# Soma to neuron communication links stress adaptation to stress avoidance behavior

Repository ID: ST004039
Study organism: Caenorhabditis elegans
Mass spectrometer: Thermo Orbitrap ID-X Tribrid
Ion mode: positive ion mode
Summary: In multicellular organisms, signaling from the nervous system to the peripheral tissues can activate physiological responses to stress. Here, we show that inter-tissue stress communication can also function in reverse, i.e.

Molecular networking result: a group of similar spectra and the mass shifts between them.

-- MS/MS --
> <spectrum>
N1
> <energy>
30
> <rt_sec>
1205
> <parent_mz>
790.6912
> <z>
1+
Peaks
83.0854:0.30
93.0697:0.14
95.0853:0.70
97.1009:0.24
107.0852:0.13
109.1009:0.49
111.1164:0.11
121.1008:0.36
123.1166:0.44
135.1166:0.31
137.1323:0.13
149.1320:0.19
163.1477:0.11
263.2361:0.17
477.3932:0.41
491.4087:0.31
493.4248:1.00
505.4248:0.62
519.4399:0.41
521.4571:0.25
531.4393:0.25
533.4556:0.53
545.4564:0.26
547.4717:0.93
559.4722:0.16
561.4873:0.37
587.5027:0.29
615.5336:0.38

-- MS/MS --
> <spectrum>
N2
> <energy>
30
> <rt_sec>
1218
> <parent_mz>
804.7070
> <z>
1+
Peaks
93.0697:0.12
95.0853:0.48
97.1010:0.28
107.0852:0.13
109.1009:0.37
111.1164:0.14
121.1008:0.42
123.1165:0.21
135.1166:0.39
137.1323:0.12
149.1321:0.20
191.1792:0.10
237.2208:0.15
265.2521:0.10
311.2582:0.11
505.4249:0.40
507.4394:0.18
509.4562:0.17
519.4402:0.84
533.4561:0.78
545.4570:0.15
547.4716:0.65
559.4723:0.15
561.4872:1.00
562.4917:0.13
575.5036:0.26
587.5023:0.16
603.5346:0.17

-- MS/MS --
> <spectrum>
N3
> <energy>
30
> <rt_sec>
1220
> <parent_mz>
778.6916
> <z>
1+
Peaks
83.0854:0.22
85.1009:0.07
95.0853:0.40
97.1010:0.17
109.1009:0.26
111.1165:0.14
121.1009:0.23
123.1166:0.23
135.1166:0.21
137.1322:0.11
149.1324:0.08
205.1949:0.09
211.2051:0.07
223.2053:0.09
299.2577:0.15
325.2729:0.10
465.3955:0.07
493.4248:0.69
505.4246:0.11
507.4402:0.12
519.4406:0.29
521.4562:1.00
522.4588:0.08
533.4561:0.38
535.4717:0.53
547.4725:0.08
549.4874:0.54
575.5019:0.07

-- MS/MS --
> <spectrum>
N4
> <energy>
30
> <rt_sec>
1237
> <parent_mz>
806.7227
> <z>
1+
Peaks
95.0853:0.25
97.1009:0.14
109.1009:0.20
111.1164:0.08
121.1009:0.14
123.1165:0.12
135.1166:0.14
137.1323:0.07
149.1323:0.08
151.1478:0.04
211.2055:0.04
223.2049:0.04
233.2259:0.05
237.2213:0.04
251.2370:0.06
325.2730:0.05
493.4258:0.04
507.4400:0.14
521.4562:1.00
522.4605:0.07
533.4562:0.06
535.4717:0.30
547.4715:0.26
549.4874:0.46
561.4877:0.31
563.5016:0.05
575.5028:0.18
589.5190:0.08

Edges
N4 - N3: 28.0311 (+C2H4)
N2 - N3: 26.0154 (+C2H2)
N1 - N3: 11.9996 (+C)

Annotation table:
N3: Lipid: TG 45:2 (C48H88O6, [M+NH4]+).
N4: triacylglycerol; TG 47:2; C50H92O6; [M+NH4]+.
N2: Level 3: TG 47:3 | C50H90O6 | [M+NH4]+.
N1: Level 3: TG 46:3 | C49H88O6 | [M+NH4]+.
